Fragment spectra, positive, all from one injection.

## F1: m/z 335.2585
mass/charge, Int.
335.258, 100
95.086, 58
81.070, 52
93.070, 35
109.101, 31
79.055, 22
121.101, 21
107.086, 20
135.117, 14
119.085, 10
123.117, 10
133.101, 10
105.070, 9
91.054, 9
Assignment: Ion formula C21H35O3+; adduct and structure open. RT = 7.5 min.
Assigned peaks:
- 79.055 C6H7+
- 81.070 C6H9+
- 91.054 C7H7+
- 93.070 C7H9+
- 95.086 C7H11+
- 105.070 C8H9+
- 107.086 C8H11+
- 109.101 C8H13+
- 119.085 C9H11+
- 133.101 C10H13+
- 135.117 C10H15+
- 335.258 C21H35O3+ precursor

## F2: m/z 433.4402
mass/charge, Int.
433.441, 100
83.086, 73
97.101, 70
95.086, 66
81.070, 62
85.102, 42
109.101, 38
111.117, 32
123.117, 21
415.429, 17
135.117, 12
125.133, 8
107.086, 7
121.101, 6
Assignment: Ion formula C30H57O+; adduct and structure open. RT = 6.6 min.
Assigned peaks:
- 81.070 C6H9+
- 83.086 C6H11+
- 85.102 C6H13+
- 95.086 C7H11+
- 97.101 C7H13+
- 107.086 C8H11+
- 109.101 C8H13+
- 111.117 C8H15+
- 125.133 C9H17+
- 135.117 C10H15+
- 415.429 C30H55+ (H2O lost)
- 433.441 C30H57O+ precursor

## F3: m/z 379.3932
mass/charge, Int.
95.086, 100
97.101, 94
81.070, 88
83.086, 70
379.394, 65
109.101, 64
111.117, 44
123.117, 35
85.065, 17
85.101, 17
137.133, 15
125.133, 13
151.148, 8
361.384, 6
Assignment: Ion formula C26H51O+; adduct and structure open. RT = 6.1 min.
Assigned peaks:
- 81.070 C6H9+
- 83.086 C6H11+
- 85.065 C5H9O+
- 85.101 C6H13+
- 95.086 C7H11+
- 97.101 C7H13+
- 109.101 C8H13+
- 111.117 C8H15+
- 125.133 C9H17+
- 137.133 C10H17+
- 151.148 C11H19+
- 361.384 C26H49+ (H2O lost)
- 379.394 C26H51O+ precursor

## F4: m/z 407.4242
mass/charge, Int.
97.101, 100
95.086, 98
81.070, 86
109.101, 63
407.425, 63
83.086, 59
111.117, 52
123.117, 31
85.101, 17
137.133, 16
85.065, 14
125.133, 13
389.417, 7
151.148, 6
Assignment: Ion formula C28H55O+; adduct and structure open. RT = 7.2 min.
Assigned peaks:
- 81.070 C6H9+
- 83.086 C6H11+
- 85.065 C5H9O+
- 85.101 C6H13+
- 95.086 C7H11+
- 97.101 C7H13+
- 109.101 C8H13+
- 111.117 C8H15+
- 125.133 C9H17+
- 137.133 C10H17+
- 151.148 C11H19+
- 407.425 C28H55O+ precursor

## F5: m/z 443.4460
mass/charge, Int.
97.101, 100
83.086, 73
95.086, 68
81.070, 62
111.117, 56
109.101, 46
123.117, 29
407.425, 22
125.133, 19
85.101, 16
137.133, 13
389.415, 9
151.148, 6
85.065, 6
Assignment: Likely formula C28H58O3 ([M+H]+, ion C28H59O3+). Likely class: Fatty Acyls. RT = 7.2 min.
Assigned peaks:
- 81.070 C6H9+
- 83.086 C6H11+
- 85.065 C5H9O+
- 85.101 C6H13+
- 95.086 C7H11+
- 97.101 C7H13+
- 109.101 C8H13+
- 111.117 C8H15+
- 125.133 C9H17+
- 137.133 C10H17+
- 151.148 C11H19+
- 389.415 C28H53+ (3 H2O lost)
- 407.425 C28H55O+ (2 H2O lost)
Possible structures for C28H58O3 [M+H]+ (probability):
- octacosane-1,10,28-triol, OCCCCCCCCCCCCCCCCCCC(O)CCCCCCCCCO, p=0.17
- octacosane-1,3,27-triol, CC(O)CCCCCCCCCCCCCCCCCCCCCCCC(O)CCO, p=0.06
- other, p=0.77

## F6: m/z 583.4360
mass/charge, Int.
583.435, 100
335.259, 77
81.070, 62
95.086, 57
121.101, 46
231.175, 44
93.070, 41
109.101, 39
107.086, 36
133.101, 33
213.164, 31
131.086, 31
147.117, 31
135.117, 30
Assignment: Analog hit: DG 36:6 | [M+H]+ | delta -30.0470 | -C2H6. Formula C37H58O5, [M+H]+. The link is tentative. RT = 7.5 min.
Assigned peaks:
- 81.070 C6H9+
- 93.070 C7H9+
- 95.086 C7H11+
- 107.086 C8H11+
- 109.101 C8H13+
- 131.086 C10H11+
- 133.101 C10H13+
- 135.117 C10H15+
- 147.117 C11H15+
- 231.175 C16H23O+
- 335.259 C21H35O3+
- 583.435 C37H59O5+ precursor

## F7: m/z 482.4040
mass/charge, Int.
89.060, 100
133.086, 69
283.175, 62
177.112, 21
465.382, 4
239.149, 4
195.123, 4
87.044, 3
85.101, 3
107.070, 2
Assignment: Likely formula C25H52O7 ([M+NH4]+, ion C25H56NO7+). Likely class: Organooxygen compounds. RT = 6.1 min.
Assigned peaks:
- 283.175 C12H27O7+ (C13H29N lost)
Possible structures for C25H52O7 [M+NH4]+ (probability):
- CCCCCCCCCCCCCOCCOCCOCCOCCOCCOCCO, p=0.28
- CCCCCCCCCCCC(C)OCCOCCOCCOCCOCCOCCO (in silico), p=0.06
- other, p=0.66

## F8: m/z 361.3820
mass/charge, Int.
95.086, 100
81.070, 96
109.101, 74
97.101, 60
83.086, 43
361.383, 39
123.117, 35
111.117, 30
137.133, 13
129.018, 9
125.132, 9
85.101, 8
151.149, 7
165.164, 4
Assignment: Ion formula C26H49+; adduct and structure open. RT = 6.1 min.
Assigned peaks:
- 81.070 C6H9+
- 83.086 C6H11+
- 85.101 C6H13+
- 95.086 C7H11+
- 97.101 C7H13+
- 109.101 C8H13+
- 111.117 C8H15+
- 125.132 C9H17+
- 137.133 C10H17+
- 151.149 C11H19+
- 165.164 C12H21+ (C14H28 lost)
- 361.383 C26H49+ precursor

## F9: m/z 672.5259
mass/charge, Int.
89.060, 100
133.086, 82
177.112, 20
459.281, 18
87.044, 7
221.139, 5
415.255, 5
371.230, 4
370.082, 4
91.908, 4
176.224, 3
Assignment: Likely formula C34H70O11 ([M+NH4]+, ion C34H74NO11+). Likely class: Organooxygen compounds. RT = 6.5 min.
Assigned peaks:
- 87.044 C4H7O2+
- 89.060 C4H9O2+
- 133.086 C6H13O3+
- 177.112 C8H17O4+
- 221.139 C10H21O5+
- 415.255 C18H39O10+
- 459.281 C20H43O11+
Possible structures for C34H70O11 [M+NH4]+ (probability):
- CCCCCCCCCCCCCCOCCOCCOCCOCCOCCOCCOCCOCCOCCOCCO, p=0.28
- CCCCCCCCCCCCC(C)OCCOCCOCCOCCOCCOCCOCCOCCOCCOCCO (in silico), p=0.05
- other, p=0.67

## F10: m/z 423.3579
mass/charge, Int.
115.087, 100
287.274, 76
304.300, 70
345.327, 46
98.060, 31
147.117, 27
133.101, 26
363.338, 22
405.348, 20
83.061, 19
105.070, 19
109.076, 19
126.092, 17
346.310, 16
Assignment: Best ion formula, uncertain: C25H47N2O3+. RT = 6.2 min.
Assigned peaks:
- 83.061 C4H7N2+
- 98.060 C5H8NO+
- 105.070 C8H9+
- 109.076 C6H9N2+
- 115.087 C5H11N2O+
- 126.092 C7H12NO+
- 133.101 C10H13+
- 147.117 C11H15+
- 287.274 C21H35+ (C4H12N2O3 lost)
- 304.300 C21H38N+ (C4H9NO3 lost)
- 345.327 C23H41N2+ (C2H6O3 lost)
- 346.310 C23H40NO+ (C2H7NO2 lost)
- 363.338 C23H43N2O+ (C2H4O2 lost)
- 405.348 C25H45N2O2+ (H2O lost)

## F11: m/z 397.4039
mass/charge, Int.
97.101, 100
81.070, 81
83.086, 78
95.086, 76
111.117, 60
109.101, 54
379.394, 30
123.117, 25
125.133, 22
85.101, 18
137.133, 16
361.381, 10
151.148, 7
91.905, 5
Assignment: Ion formula C26H53O2+; adduct and structure open. RT = 6.1 min.
Assigned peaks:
- 81.070 C6H9+
- 83.086 C6H11+
- 85.101 C6H13+
- 95.086 C7H11+
- 97.101 C7H13+
- 109.101 C8H13+
- 111.117 C8H15+
- 125.133 C9H17+
- 137.133 C10H17+
- 151.148 C11H19+
- 379.394 C26H51O+ (H2O lost)

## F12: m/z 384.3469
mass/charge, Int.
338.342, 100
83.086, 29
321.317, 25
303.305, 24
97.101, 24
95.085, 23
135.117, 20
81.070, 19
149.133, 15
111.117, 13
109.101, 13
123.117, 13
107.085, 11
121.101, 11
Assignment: Likely formula C23H45NO3 ([M+H]+, ion C23H46NO3+). RT = 7.8 min.
Assigned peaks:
- 81.070 C6H9+
- 83.086 C6H11+
- 95.085 C7H11+
- 97.101 C7H13+
- 107.085 C8H11+
- 109.101 C8H13+
- 111.117 C8H15+
- 135.117 C10H15+
- 149.133 C11H17+
- 303.305 C22H39+ (CH7NO3 lost)
- 321.317 C22H41O+ (CH5NO2 lost)
- 338.342 C22H44NO+ (CH2O2 lost)
Possible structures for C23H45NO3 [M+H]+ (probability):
- 23-amino-23-oxotricosanoic acid, NC(=O)CCCCCCCCCCCCCCCCCCCCCC(=O)O, p=0.14
- other, p=0.86

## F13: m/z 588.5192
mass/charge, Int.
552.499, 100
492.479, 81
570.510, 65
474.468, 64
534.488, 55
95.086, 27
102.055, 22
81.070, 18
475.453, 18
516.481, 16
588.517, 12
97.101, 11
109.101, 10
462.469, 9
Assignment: Best ion formula, uncertain: C34H70NO6+. RT = 7.2 min.
Assigned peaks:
- 81.070 C6H9+
- 95.086 C7H11+
- 97.101 C7H13+
- 102.055 C4H8NO2+
- 109.101 C8H13+
- 462.469 C31H60NO+ (C3H10O5 lost)
- 474.468 C32H60NO+ (C2H10O5 lost)
- 475.453 C32H59O2+ (C2H11NO4 lost)
- 492.479 C32H62NO2+ (C2H8O4 lost)
- 534.488 C34H64NO3+ (3 H2O lost)
- 552.499 C34H66NO4+ (2 H2O lost)
- 570.510 C34H68NO5+ (H2O lost)
- 588.517 C34H70NO6+ precursor

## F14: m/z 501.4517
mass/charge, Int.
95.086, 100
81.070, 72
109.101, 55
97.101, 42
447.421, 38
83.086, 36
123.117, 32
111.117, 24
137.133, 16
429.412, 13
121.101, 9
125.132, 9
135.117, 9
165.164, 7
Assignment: Likely formula C30H60O5 ([M+H]+, ion C30H61O5+). RT = 6.4 min.
Assigned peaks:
- 81.070 C6H9+
- 83.086 C6H11+
- 95.086 C7H11+
- 97.101 C7H13+
- 109.101 C8H13+
- 111.117 C8H15+
- 125.132 C9H17+
- 135.117 C10H15+
- 137.133 C10H17+
- 165.164 C12H21+
- 447.421 C30H55O2+ (3 H2O lost)
Possible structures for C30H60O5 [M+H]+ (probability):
- 15,28,30-trihydroxytriacontanoic acid, O=C(O)CCCCCCCCCCCCCC(O)CCCCCCCCCCCCC(O)CCO, p=0.06
- 2-[2,2,3,3-tetrakis(2-hydroxyethyl)cycloicosyl]ethanol, OCCC1CCCCCCCCCCCCCCCCCC(CCO)(CCO)C1(CCO)CCO, p=0.04
- other, p=0.90

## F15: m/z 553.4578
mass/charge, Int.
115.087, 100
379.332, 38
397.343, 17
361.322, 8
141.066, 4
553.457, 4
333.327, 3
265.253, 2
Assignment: Likely formula C32H60N2O5 ([M+H]+, ion C32H61N2O5+). RT = 7.4 min.
Assigned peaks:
- 115.087 C5H11N2O+
- 361.322 C23H41N2O+ (C9H20O4 lost)
- 379.332 C23H43N2O2+ (C9H18O3 lost)
- 397.343 C23H45N2O3+ (C9H16O2 lost)
- 553.457 C32H61N2O5+ precursor

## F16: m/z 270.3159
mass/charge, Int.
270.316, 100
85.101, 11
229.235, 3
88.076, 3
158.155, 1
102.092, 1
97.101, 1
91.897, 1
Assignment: Ion formula C18H40N+; adduct and structure open. RT = 7.0 min.
Assigned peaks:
- 85.101 C6H13+ (C12H27N lost)
- 97.101 C7H13+ (C11H27N lost)
- 270.316 C18H40N+ precursor

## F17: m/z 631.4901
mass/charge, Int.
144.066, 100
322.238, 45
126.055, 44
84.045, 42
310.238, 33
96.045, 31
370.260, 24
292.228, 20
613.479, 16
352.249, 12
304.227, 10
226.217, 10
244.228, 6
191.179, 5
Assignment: Likely formula C34H66N2O8 ([M+H]+, ion C34H67N2O8+). RT = 6.6 min.
Assigned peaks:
- 84.045 C4H6NO+
- 96.045 C5H6NO+
- 126.055 C6H8NO2+
- 144.066 C6H10NO3+
- 191.179 C14H23+
- 226.217 C14H28NO+
- 244.228 C14H30NO2+
- 292.228 C18H30NO2+
- 304.227 C19H30NO2+
- 310.238 C18H32NO3+
- 322.238 C19H32NO3+
- 370.260 C20H36NO5+
- 613.479 C34H65N2O7+ (H2O lost)
Possible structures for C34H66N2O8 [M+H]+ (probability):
- CCCCCCCCCCCC(O)CC(=O)NC(C=O)C(NC(=O)CC(O)CCCCCCCCCCC)C(O)C(O)CO, p=0.15
- CCCCCCCCCCCC(O)CC(=O)NC1C(O)OC(CO)C(O)C1NC(=O)CC(O)CCCCCCCCCCC (in silico), p=0.06
- other, p=0.79

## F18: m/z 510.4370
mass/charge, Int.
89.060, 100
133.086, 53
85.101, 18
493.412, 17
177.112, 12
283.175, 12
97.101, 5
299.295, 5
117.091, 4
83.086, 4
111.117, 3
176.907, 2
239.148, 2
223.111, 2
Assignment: Likely formula C27H56O7 ([M+NH4]+, ion C27H60NO7+). RT = 7.5 min.
Assigned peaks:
- 85.101 C6H13+
- 97.101 C7H13+
- 117.091 C6H13O2+
- 283.175 C12H27O7+
- 493.412 C27H57O7+ (NH3 lost)
Possible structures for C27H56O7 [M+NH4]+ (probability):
- CCCCCCCCCCCCCCCOCCOCCOCCOCCOCCOCCO, p=0.50
- other, p=0.50

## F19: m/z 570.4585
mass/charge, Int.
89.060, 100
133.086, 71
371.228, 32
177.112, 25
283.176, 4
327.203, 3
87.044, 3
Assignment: Likely formula C29H60O9 ([M+NH4]+, ion C29H64NO9+). RT = 6.0 min.
Assigned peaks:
- 89.060 C4H9O2+
- 133.086 C6H13O3+
- 177.112 C8H17O4+
- 283.176 C12H27O7+
- 371.228 C16H35O9+ (C13H29N lost)
Possible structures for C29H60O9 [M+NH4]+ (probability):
- CCCCCCCCCCCC(C)OCCOCCOCCOCCOCCOCCOCCOCCO, p=0.26
- CCCCCCCCCCCCCOCCOCCOCCOCCOCCOCCOCCOCCO, p=0.14
- CCCCCCCCCCC(CC)OCCOCCOCCOCCOCCOCCOCCOCCO (in silico), p=0.04
- CCCCCCC(CCCCCC)OCCOCCOCCOCCOCCOCCOCCOCCO (in silico), p=0.03
- other, p=0.53

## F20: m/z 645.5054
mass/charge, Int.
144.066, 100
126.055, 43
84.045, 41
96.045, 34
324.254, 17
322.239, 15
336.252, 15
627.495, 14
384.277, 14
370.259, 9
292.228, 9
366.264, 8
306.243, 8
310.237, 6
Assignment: Likely formula C35H68N2O8 ([M+H]+, ion C35H69N2O8+). RT = 7.0 min.
Assigned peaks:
- 84.045 C4H6NO+
- 96.045 C5H6NO+
- 126.055 C6H8NO2+
- 144.066 C6H10NO3+
- 292.228 C18H30NO2+
- 306.243 C19H32NO2+
- 310.237 C18H32NO3+
- 322.239 C19H32NO3+
- 324.254 C19H34NO3+
- 370.259 C20H36NO5+
- 627.495 C35H67N2O7+ (H2O lost)

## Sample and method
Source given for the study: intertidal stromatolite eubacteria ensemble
Acquired on: Q Exactive
Preparation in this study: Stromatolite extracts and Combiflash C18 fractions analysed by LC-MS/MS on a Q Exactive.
Run details: setting: intertidal pool
Study: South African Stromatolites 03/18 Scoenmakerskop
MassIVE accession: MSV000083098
